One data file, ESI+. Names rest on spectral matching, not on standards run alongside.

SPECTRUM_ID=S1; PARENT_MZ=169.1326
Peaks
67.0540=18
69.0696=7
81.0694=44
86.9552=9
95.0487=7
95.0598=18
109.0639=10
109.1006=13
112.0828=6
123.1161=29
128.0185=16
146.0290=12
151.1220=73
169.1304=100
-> Not annotated. tR 2.1 min.

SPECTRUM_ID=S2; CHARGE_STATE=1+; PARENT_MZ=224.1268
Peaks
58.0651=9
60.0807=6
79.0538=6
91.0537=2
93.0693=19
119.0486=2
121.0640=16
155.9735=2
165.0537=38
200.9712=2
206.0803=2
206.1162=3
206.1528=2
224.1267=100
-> Composition C12H18NO3+; not identified further. Estimated probability 1.00. tR 2.1 min.
Peaks:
  224.1267 precursor
  206.1162 C12H16NO2+ loss of H2O
  165.0537 C9H9O3+ loss of C3H9N
  121.0640 C8H9O+
  119.0486 C8H7O+
  93.0693 C7H9+
  91.0537 C7H7+
  79.0538 C6H7+
  60.0807 C3H10N+
  58.0651 C3H8N+

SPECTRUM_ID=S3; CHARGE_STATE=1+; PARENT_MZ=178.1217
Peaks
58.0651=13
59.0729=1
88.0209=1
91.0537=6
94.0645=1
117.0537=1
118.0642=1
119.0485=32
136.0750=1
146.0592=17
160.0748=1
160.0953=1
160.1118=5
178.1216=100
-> Composition C11H16NO+; not identified further. Estimated probability 1.00. tR 2.1 min.
Peaks:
  178.1216 precursor
  160.1118 C11H14N+ loss of H2O
  119.0485 C8H7O+ loss of C3H9N
  91.0537 C7H7+ loss of C4H9NO
  58.0651 C3H8N+
Ranked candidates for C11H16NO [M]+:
  (3-formylphenyl)methyl-trimethylazanium, C[N+](C)(C)Cc1cccc(C=O)c1, p=0.08
  (2-formylphenyl)methyl-trimethylazanium, C[N+](C)(C)Cc1ccccc1C=O, p=0.08
  trimethyl(phenacyl)azanium, C[N+](C)(C)CC(=O)c1ccccc1, p=0.08
  (4-formylphenyl)methyl-trimethylazanium, C[N+](C)(C)Cc1ccc(C=O)cc1, p=0.04
  none of these, p=0.72

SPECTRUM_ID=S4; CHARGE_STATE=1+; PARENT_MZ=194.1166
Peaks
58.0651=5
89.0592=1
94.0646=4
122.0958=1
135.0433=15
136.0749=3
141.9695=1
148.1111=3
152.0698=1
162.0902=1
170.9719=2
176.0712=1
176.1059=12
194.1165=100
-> Composition C11H16NO2+; not identified further. Estimated probability 1.00. tR 2.1 min.
Peaks:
  194.1165 precursor
  176.1059 C11H14NO+ loss of H2O
  162.0902 C10H12NO+ loss of CH4O
  152.0698 C8H10NO2+ loss of C3H6
  148.1111 C10H14N+ loss of CH2O2
  136.0749 C8H10NO+ loss of C3H6O
  135.0433 C8H7O2+ loss of C3H9N
  122.0958 C8H12N+ loss of C3H4O2
  94.0646 C6H8N+
  58.0651 C3H8N+

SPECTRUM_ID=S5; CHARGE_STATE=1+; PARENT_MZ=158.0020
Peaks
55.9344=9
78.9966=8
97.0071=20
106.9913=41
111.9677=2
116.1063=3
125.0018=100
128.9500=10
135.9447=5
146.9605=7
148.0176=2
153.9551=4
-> No annotation. tR 2.2 min.

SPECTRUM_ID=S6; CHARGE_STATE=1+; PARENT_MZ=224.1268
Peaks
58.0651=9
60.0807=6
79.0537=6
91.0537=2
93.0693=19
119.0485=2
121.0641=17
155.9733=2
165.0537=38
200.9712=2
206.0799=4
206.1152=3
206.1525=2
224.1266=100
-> Composition C12H18NO3+; not identified further. Estimated probability 1.00. tR 2.2 min.
Peaks:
  224.1266 precursor
  165.0537 C9H9O3+ loss of C3H9N
  121.0641 C8H9O+
  119.0485 C8H7O+
  93.0693 C7H9+
  91.0537 C7H7+
  79.0537 C6H7+
  60.0807 C3H10N+
  58.0651 C3H8N+

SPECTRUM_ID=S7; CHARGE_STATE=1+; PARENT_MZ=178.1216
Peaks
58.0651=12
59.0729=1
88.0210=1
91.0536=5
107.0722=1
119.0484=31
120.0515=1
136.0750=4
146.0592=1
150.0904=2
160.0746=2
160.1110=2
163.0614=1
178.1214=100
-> Composition C11H16NO+; not identified further. Estimated probability 1.00. tR 2.2 min.
Peaks:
  178.1214 precursor
  160.1110 C11H14N+ loss of H2O
  150.0904 C9H12NO+ loss of C2H4
  136.0750 C8H10NO+ loss of C3H6
  119.0484 C8H7O+ loss of C3H9N
  91.0536 C7H7+ loss of C4H9NO
  58.0651 C3H8N+
Ranked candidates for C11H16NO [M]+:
  (3-formylphenyl)methyl-trimethylazanium, C[N+](C)(C)Cc1cccc(C=O)c1, p=0.17
  (2-formylphenyl)methyl-trimethylazanium, C[N+](C)(C)Cc1ccccc1C=O, p=0.17
  trimethyl(phenacyl)azanium, C[N+](C)(C)CC(=O)c1ccccc1, p=0.16
  (4-formylphenyl)methyl-trimethylazanium, C[N+](C)(C)Cc1ccc(C=O)cc1, p=0.04
  none of these, p=0.46

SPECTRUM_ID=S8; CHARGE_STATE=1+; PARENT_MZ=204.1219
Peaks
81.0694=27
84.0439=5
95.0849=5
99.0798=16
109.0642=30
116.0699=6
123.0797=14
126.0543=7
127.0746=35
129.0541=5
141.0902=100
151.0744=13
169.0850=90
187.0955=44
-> Composition C9H18NO4+; not identified further. Estimated probability 1.00. tR 2.2 min.
Peaks:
  187.0955 C9H15O4+ loss of NH3
  169.0850 C9H13O3+ loss of H2O + NH3
  151.0744 C9H11O2+ loss of 2 H2O + NH3
  141.0902 C8H13O2+ loss of CH5NO2
  129.0541 C6H9O3+ loss of C3H9NO
  127.0746 C7H11O2+ loss of C2H7NO2
  123.0797 C8H11O+ loss of CH7NO3
  109.0642 C7H9O+ loss of C2H9NO3
  99.0798 C6H11O+
  95.0849 C7H11+
  81.0694 C6H9+

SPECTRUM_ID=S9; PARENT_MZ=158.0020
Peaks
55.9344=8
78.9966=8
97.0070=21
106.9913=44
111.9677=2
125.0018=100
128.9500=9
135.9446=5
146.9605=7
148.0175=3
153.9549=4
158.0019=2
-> Not annotated. tR 2.3 min.

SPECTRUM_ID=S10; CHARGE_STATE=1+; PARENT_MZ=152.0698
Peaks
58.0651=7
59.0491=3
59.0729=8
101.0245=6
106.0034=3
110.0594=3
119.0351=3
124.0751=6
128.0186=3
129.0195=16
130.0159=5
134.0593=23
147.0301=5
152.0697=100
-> Composition C8H10NO2+; not identified further. Estimated probability 1.00. tR 2.3 min.
Peaks:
  152.0697 precursor
  134.0593 C8H8NO+ loss of H2O
  124.0751 C7H10NO+ loss of CO
  119.0351 C7H5NO+•
  110.0594 C6H8NO+ loss of C2H2O
  59.0491 C3H7O+ loss of C5H3NO

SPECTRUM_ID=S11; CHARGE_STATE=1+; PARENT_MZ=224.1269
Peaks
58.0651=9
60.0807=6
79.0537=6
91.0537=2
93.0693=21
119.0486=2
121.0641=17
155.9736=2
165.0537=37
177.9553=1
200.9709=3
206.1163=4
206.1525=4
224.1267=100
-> Composition C12H18NO3+; not identified further. Estimated probability 1.00. tR 2.3 min.
Peaks:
  224.1267 precursor
  206.1163 C12H16NO2+ loss of H2O
  165.0537 C9H9O3+ loss of C3H9N
  121.0641 C8H9O+
  119.0486 C8H7O+
  93.0693 C7H9+
  91.0537 C7H7+
  79.0537 C6H7+
  60.0807 C3H10N+
  58.0651 C3H8N+

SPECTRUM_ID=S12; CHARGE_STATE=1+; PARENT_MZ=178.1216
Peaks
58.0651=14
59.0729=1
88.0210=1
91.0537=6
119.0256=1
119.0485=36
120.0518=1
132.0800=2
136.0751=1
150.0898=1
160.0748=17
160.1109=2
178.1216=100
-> Composition C11H16NO+; not identified further. Estimated probability 1.00. tR 2.3 min.
Peaks:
  178.1216 precursor
  160.1109 C11H14N+ loss of H2O
  132.0800 C9H10N+ loss of C2H6O
  119.0485 C8H7O+ loss of C3H9N
  91.0537 C7H7+ loss of C4H9NO
  58.0651 C3H8N+
Ranked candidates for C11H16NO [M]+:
  (3-formylphenyl)methyl-trimethylazanium, C[N+](C)(C)Cc1cccc(C=O)c1, p=0.17
  (2-formylphenyl)methyl-trimethylazanium, C[N+](C)(C)Cc1ccccc1C=O, p=0.17
  trimethyl(phenacyl)azanium, C[N+](C)(C)CC(=O)c1ccccc1, p=0.16
  (4-formylphenyl)methyl-trimethylazanium, C[N+](C)(C)Cc1ccc(C=O)cc1, p=0.04
  none of these, p=0.46

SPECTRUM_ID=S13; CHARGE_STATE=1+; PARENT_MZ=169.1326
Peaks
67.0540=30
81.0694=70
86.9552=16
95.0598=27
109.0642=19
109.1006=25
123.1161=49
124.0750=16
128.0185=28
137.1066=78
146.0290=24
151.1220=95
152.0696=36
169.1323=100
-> Composition C9H17N2O+; not identified further. Estimated probability 0.99. tR 2.3 min.
Peaks:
  169.1323 precursor
  151.1220 C9H15N2+ loss of H2O
  137.1066 C8H13N2+ loss of CH4O
  124.0750 C7H10NO+ loss of C2H7N
  109.1006 C8H13+ loss of CH4N2O
  109.0642 C7H9O+ loss of C2H8N2
  95.0598 C5H7N2+ loss of C4H10O
  81.0694 C6H9+ loss of C3H8N2O
  67.0540 C5H7+

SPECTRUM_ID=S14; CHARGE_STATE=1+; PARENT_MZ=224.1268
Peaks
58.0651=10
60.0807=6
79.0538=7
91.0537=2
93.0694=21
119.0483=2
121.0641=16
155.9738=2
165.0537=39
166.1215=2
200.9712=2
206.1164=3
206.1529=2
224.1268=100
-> Composition C12H18NO3+; not identified further. Estimated probability 1.00. tR 2.4 min.
Peaks:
  224.1268 precursor
  206.1164 C12H16NO2+ loss of H2O
  166.1215 C10H16NO+ loss of C2H2O2
  165.0537 C9H9O3+ loss of C3H9N
  121.0641 C8H9O+
  93.0694 C7H9+
  91.0537 C7H7+
  79.0538 C6H7+
  60.0807 C3H10N+
  58.0651 C3H8N+

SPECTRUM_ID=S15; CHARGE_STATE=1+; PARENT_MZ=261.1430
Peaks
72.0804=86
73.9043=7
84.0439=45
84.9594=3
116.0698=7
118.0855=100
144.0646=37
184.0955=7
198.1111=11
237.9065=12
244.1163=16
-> C11H21N2O5+; most likely C11H20N2O5 as [M+H]+. No structure assigned. Likely class: Carboxylic acids and derivatives. Estimated probability 0.98. tR 2.4 min.
Peaks:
  244.1163 C11H18NO5+ loss of NH3
  198.1111 C10H16NO3+ loss of CH5NO2
  184.0955 C9H14NO3+ loss of C2H7NO2
  144.0646 C6H10NO3+
  118.0855 C5H12NO2+
  116.0698 C5H10NO2+
  84.0439 C4H6NO+
  72.0804 C4H10N+
Ranked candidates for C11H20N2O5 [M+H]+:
  COC(=O)C(N)CCC(=O)NC(C(=O)O)C(C)C (in silico), p=0.12
  none of these, p=0.88

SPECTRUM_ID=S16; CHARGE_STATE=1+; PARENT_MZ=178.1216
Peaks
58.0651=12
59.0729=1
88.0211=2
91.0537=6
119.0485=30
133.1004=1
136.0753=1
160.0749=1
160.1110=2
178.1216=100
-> Composition C11H16NO+; not identified further. Likely class: Benzene and substituted derivatives. Estimated probability 1.00. tR 2.4 min.
Peaks:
  178.1216 precursor
  160.1110 C11H14N+ loss of H2O
  119.0485 C8H7O+ loss of C3H9N
  91.0537 C7H7+ loss of C4H9NO
  58.0651 C3H8N+
Ranked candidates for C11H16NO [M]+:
  (3-formylphenyl)methyl-trimethylazanium, C[N+](C)(C)Cc1cccc(C=O)c1, p=0.18
  (2-formylphenyl)methyl-trimethylazanium, C[N+](C)(C)Cc1ccccc1C=O, p=0.18
  trimethyl(phenacyl)azanium, C[N+](C)(C)CC(=O)c1ccccc1, p=0.16
  (4-formylphenyl)methyl-trimethylazanium, C[N+](C)(C)Cc1ccc(C=O)cc1, p=0.04
  none of these, p=0.44

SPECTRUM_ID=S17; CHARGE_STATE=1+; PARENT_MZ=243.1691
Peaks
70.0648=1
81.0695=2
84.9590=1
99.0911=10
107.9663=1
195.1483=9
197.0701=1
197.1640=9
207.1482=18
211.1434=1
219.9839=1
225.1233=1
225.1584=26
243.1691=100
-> C12H23N2O3+; most likely C12H22N2O3 as [M+H]+. No structure assigned. Estimated probability 0.81. tR 2.5 min.
Peaks:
  243.1691 precursor
  225.1584 C12H21N2O2+ loss of H2O
  211.1434 C11H19N2O2+ loss of CH4O
  207.1482 C12H19N2O+ loss of 2 H2O
  197.1640 C11H21N2O+ loss of CH2O2
  195.1483 C11H19N2O+ loss of CH4O2
  99.0911 C5H11N2+
  81.0695 C6H9+

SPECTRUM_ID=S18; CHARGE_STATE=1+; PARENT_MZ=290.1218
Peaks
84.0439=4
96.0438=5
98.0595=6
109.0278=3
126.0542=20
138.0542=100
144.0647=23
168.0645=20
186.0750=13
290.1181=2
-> Composition C12H20NO7+; not identified further. Estimated probability 1.00. tR 2.5 min.
Peaks:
  186.0750 C8H12NO4+
  168.0645 C8H10NO3+
  144.0647 C6H10NO3+
  138.0542 C7H8NO2+
  126.0542 C6H8NO2+
  98.0595 C5H8NO+
  96.0438 C5H6NO+
  84.0439 C4H6NO+

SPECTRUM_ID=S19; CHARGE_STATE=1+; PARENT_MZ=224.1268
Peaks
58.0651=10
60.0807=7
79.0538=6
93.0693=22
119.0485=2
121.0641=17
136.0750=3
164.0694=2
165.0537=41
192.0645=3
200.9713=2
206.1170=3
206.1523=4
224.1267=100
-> Composition C12H18NO3+; not identified further. Estimated probability 1.00. tR 2.5 min.
Peaks:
  224.1267 precursor
  206.1170 C12H16NO2+ loss of H2O
  165.0537 C9H9O3+ loss of C3H9N
  164.0694 C9H10NO2+ loss of C3H8O
  136.0750 C8H10NO+ loss of C4H8O2
  121.0641 C8H9O+
  119.0485 C8H7O+
  93.0693 C7H9+
  79.0538 C6H7+
  60.0807 C3H10N+
  58.0651 C3H8N+

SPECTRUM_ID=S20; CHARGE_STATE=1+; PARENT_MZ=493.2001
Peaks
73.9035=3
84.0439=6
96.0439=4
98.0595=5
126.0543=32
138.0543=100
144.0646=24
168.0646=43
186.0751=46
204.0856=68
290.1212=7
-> C20H33N2O12+; most likely C20H32N2O12 as [M+H]+. No structure assigned. Likely class: Organooxygen compounds. Estimated probability 0.93. tR 2.5 min.
Peaks:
  290.1212 C12H20NO7+
  204.0856 C8H14NO5+
  186.0751 C8H12NO4+
  168.0646 C8H10NO3+
  144.0646 C6H10NO3+
  138.0543 C7H8NO2+
  126.0543 C6H8NO2+
  98.0595 C5H8NO+
  84.0439 C4H6NO+

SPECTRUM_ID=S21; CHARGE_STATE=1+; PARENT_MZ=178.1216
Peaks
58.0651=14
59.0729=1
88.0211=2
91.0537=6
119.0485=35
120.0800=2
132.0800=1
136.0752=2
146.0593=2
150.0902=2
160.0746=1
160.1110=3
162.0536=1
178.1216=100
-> Composition C11H16NO+; not identified further. Estimated probability 1.00. tR 2.5 min.
Peaks:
  178.1216 precursor
  160.1110 C11H14N+ loss of H2O
  150.0902 C9H12NO+ loss of C2H4
  136.0752 C8H10NO+ loss of C3H6
  132.0800 C9H10N+ loss of C2H6O
  120.0800 C8H10N+ loss of C3H6O
  119.0485 C8H7O+ loss of C3H9N
  91.0537 C7H7+ loss of C4H9NO
  58.0651 C3H8N+
Ranked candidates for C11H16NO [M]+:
  (3-formylphenyl)methyl-trimethylazanium, C[N+](C)(C)Cc1cccc(C=O)c1, p=0.17
  (2-formylphenyl)methyl-trimethylazanium, C[N+](C)(C)Cc1ccccc1C=O, p=0.17
  trimethyl(phenacyl)azanium, C[N+](C)(C)CC(=O)c1ccccc1, p=0.16
  (4-formylphenyl)methyl-trimethylazanium, C[N+](C)(C)Cc1ccc(C=O)cc1, p=0.04
  none of these, p=0.46

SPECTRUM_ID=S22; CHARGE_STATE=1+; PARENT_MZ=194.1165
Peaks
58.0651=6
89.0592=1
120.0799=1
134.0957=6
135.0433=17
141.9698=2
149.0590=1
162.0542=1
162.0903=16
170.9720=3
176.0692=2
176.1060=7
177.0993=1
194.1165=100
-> Composition C11H16NO2+; not identified further. Estimated probability 1.00. tR 2.5 min.
Peaks:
  194.1165 precursor
  176.1060 C11H14NO+ loss of H2O
  162.0903 C10H12NO+ loss of CH4O
  149.0590 C9H9O2+ loss of C2H7N
  135.0433 C8H7O2+ loss of C3H9N
  134.0957 C9H12N+ loss of C2H4O2
  120.0799 C8H10N+ loss of C3H6O2
  58.0651 C3H8N+

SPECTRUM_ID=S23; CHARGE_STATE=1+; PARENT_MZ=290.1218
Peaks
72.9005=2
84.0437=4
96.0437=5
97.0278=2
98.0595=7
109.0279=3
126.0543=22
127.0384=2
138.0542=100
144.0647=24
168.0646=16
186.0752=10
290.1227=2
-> Composition C12H20NO7+; not identified further. Likely class: Organooxygen compounds. Estimated probability 1.00. tR 2.6 min.
Peaks:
  290.1227 precursor
  186.0752 C8H12NO4+
  168.0646 C8H10NO3+
  144.0647 C6H10NO3+
  138.0542 C7H8NO2+
  126.0543 C6H8NO2+
  98.0595 C5H8NO+
  96.0437 C5H6NO+
  84.0437 C4H6NO+

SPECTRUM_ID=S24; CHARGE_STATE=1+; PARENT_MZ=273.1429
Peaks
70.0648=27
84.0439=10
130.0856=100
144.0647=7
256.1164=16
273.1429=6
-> C12H21N2O5+; most likely C12H20N2O5 as [M+H]+. No structure assigned. Likely class: Carboxylic acids and derivatives. Estimated probability 0.99. tR 2.6 min.
Peaks:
  273.1429 precursor
  256.1164 C12H18NO5+ loss of NH3
  144.0647 C6H10NO3+
  130.0856 C6H12NO2+
  84.0439 C4H6NO+
  70.0648 C4H8N+
Ranked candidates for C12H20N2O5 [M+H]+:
  COC(=O)C(N)CCC(=O)N1CCCC1C(=O)OC (in silico), p=0.17
  none of these, p=0.83

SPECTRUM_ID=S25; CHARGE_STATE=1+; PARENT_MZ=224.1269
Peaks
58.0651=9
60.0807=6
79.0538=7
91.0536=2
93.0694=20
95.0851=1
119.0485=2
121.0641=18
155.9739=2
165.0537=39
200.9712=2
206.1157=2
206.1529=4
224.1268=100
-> Composition C12H18NO3+; not identified further. Estimated probability 1.00. tR 2.6 min.
Peaks:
  224.1268 precursor
  206.1157 C12H16NO2+ loss of H2O
  165.0537 C9H9O3+ loss of C3H9N
  121.0641 C8H9O+
  119.0485 C8H7O+
  93.0694 C7H9+
  91.0536 C7H7+
  79.0538 C6H7+
  60.0807 C3H10N+
  58.0651 C3H8N+

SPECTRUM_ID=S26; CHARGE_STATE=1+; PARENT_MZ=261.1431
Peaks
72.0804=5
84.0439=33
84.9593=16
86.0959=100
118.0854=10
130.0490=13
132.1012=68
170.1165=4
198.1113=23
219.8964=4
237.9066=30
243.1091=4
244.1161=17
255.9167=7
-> C11H20N2O5, [M+H]+: gamma-Glutamylleucine or an isomer (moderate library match). C(C(C)C)C(NC(=O)CCC(N)C(=O)O)C(=O)O. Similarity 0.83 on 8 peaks. tR 2.6 min.
Peaks:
  244.1161 C11H18NO5+ loss of NH3
  198.1113 C10H16NO3+ loss of CH5NO2
  170.1165 C9H16NO2+ loss of C2H5NO3
  132.1012 C6H14NO2+
  130.0490 C5H8NO3+
  86.0959 C5H12N+
  84.0439 C4H6NO+

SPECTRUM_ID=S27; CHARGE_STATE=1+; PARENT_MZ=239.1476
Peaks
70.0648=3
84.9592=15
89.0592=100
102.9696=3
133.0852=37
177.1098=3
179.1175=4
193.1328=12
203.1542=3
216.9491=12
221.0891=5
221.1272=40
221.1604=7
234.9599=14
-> C10H23O6+; most likely C10H22O6 as [M+H]+. No structure assigned. Estimated probability 0.96. tR 2.7 min.
Peaks:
  133.0852 C6H13O3+
  89.0592 C4H9O2+
Ranked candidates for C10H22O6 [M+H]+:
  pentaethylene glycol, OCCOCCOCCOCCOCCO, p=0.31
  none of these, p=0.69

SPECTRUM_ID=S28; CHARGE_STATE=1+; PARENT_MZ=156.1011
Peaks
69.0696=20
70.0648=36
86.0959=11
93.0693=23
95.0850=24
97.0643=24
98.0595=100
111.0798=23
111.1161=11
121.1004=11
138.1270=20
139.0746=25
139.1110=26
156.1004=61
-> C8H14NO2+; most likely C8H13NO2 as [M+H]+. No structure assigned. Estimated probability 0.83. tR 2.7 min.
Peaks:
  156.1004 precursor
  139.0746 C8H11O2+ loss of NH3
  111.0798 C7H11O+ loss of CH3NO
  98.0595 C5H8NO+ loss of C3H6O
  97.0643 C6H9O+ loss of C2H5NO
  95.0850 C7H11+ loss of CH3NO2
  93.0693 C7H9+ loss of CH5NO2
  86.0959 C5H12N+ loss of C3H2O2
  70.0648 C4H8N+ loss of C4H6O2
  69.0696 C5H9+ loss of C3H5NO2

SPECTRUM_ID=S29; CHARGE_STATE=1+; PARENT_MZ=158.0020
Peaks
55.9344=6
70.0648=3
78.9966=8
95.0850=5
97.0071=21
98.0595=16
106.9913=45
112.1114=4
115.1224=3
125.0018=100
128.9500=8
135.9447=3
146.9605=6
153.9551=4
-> No confident match or formula. tR 2.7 min.

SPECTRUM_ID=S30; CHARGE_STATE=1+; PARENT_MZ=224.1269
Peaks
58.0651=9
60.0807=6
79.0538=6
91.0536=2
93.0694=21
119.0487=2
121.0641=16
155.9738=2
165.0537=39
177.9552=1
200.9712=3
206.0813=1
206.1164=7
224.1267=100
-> Composition C12H18NO3+; not identified further. Estimated probability 1.00. tR 2.7 min.
Peaks:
  224.1267 precursor
  206.1164 C12H16NO2+ loss of H2O
  165.0537 C9H9O3+ loss of C3H9N
  121.0641 C8H9O+
  119.0487 C8H7O+
  93.0694 C7H9+
  91.0536 C7H7+
  79.0538 C6H7+
  60.0807 C3H10N+
  58.0651 C3H8N+

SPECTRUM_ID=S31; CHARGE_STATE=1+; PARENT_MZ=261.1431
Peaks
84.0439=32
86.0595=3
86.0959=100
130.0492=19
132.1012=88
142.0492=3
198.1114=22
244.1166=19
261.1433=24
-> [M+H]+ of gamma-Glutamylleucine (C11H20N2O5); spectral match. CC(C)CC(NC(=O)CCC(N)C(=O)O)C(=O)O Regioisomers cannot be ruled out by MS2. tR 2.7 min.
Peaks:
  261.1433 precursor
  244.1166 C11H18NO5+ loss of NH3
  198.1114 C10H16NO3+ loss of CH5NO2
  142.0492 C6H8NO3+
  132.1012 C6H14NO2+
  130.0492 C5H8NO3+
  86.0959 C5H12N+
  86.0595 C4H8NO+
  84.0439 C4H6NO+

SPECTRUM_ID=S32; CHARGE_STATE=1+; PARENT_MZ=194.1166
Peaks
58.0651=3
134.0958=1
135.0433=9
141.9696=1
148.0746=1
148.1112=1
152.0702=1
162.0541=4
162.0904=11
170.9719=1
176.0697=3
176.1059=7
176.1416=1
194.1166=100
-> C11H16NO2+; most likely C11H15NO2 as [M+H]+. No structure assigned. Estimated probability 0.76. tR 2.7 min.
Peaks:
  194.1166 precursor
  176.1059 C11H14NO+ loss of H2O
  162.0904 C10H12NO+ loss of CH4O
  152.0702 C8H10NO2+ loss of C3H6
  148.1112 C10H14N+ loss of CH2O2
  148.0746 C9H10NO+ loss of C2H6O
  135.0433 C8H7O2+ loss of C3H9N
  134.0958 C9H12N+ loss of C2H4O2
  58.0651 C3H8N+

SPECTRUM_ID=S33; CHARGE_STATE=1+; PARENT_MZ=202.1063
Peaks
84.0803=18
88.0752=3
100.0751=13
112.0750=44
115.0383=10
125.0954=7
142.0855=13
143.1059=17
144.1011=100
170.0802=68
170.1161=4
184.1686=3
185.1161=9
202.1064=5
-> C9H16NO4+; most likely C9H15NO4 as [M+H]+. No structure assigned. Estimated probability 0.95. tR 2.7 min.
Peaks:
  202.1064 precursor
  170.0802 C8H12NO3+ loss of CH4O
  144.1011 C7H14NO2+ loss of C2H2O2
  143.1059 C8H15O2+ loss of CHNO2
  142.0855 C7H12NO2+ loss of C2H4O2
  125.0954 C8H13O+ loss of CH3NO3
  115.0383 C5H7O3+ loss of C4H9NO
  112.0750 C6H10NO+ loss of C3H6O3
  100.0751 C5H10NO+
  84.0803 C5H10N+

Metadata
Listed for the study as a whole: environmental samples, Synechococcus
MS platform: Q Exactive Plus
Preparation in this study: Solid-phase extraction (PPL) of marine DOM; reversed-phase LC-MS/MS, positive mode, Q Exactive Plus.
Run details: method: positive mode MS2, Q Exactive Plus; material: algal extract
Title: DOM Inter-Laboratory-LCMS-2021-Lab030
MassIVE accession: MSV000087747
